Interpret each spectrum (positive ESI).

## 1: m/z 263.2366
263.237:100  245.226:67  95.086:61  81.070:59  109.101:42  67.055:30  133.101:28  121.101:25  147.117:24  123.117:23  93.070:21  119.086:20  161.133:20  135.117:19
The ion is C18H31O+. Likely class: Fatty Acyls. Retention 5.9 min.

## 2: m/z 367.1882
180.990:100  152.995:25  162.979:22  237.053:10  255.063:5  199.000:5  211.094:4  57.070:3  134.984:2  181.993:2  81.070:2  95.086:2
C16H32O7P+; most likely C16H31O7P as [M+H]+. No structure assigned. Likely class: Organic phosphonic acids and derivatives. Retention 5.5 min.
Structure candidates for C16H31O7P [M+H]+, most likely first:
7% CCCCOC(=O)CC(C(=O)O)P(=O)(OCCCC)OCCCC (in silico)
5% CCCCOC(=O)CC(C(=O)OCCCC)P(=O)(OCC)OCC (in silico)
88% not listed

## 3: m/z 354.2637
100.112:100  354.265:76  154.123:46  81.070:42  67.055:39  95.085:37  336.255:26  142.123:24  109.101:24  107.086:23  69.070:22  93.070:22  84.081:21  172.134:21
The ion is C20H36NO4+. Retention 5.6 min.

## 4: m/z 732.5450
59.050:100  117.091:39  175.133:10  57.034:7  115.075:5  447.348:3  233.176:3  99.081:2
PPG (12), CC(O)COC(C)COC(C)COC(C)COC(C)COC(C)COC(C)COC(C)COC(C)COC(C)COC(C)COC(C)CO; C36H74O13, [M+NH4]+. No standard was run. Likely class: Organooxygen compounds. Retention 5.8 min.
Structure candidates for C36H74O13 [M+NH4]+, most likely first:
95% PPG (12), CC(O)COC(C)COC(C)COC(C)COC(C)COC(C)COC(C)COC(C)COC(C)COC(C)COC(C)COC(C)CO
5% not listed

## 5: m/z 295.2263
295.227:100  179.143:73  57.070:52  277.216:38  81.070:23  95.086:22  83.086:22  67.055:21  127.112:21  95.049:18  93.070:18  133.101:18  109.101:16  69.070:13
C18H31O3+; most likely C18H30O3 as [M+H]+. No structure assigned. Retention 5.7 min.

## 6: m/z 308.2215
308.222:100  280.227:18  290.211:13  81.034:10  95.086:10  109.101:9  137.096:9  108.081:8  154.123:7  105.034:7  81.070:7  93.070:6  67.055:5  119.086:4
The ion is C18H30NO3+. Retention 5.8 min.

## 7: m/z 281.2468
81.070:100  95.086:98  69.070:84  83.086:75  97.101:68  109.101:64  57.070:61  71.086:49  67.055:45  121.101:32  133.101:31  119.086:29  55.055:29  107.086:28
The ion is C18H33O2+. Likely class: Fatty Acyls. Retention 5.9 min.

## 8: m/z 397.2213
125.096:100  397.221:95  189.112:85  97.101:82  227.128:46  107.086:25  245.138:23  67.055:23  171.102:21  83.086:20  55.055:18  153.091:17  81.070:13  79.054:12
Best ion formula, uncertain: C21H33O7+. Another ion of the same compound would help confirm this. Retention 5.6 min.

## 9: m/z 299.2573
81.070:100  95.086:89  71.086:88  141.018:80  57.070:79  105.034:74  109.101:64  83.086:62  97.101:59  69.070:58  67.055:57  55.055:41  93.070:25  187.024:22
The ion is C18H35O3+. Retention 5.9 min.

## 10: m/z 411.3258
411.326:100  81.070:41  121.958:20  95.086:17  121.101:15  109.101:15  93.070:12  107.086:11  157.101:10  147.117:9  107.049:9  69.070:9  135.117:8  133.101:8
The ion is C28H43O2+. Retention 5.7 min.

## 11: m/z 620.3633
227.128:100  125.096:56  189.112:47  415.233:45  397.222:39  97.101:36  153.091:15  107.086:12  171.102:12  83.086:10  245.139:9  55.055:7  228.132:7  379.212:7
Best ion formula, uncertain: C30H54NO12+. Retention 5.6 min.

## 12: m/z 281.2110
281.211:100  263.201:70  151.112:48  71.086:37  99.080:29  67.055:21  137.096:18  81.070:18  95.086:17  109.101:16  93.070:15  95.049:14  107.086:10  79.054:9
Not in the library, but it fragments like FA 18:3;O offset by -14.0157 = -CH2. So [M+H]+ of C17H28O3. Suggests one CH2 fewer (demethylated form or lower homolog). The formula is firmer than the structure. Retention 5.7 min.

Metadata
MS platform: Q Exactive
Run type: blank
Method: C18 RP-UHPLC Q Exactive positive
Data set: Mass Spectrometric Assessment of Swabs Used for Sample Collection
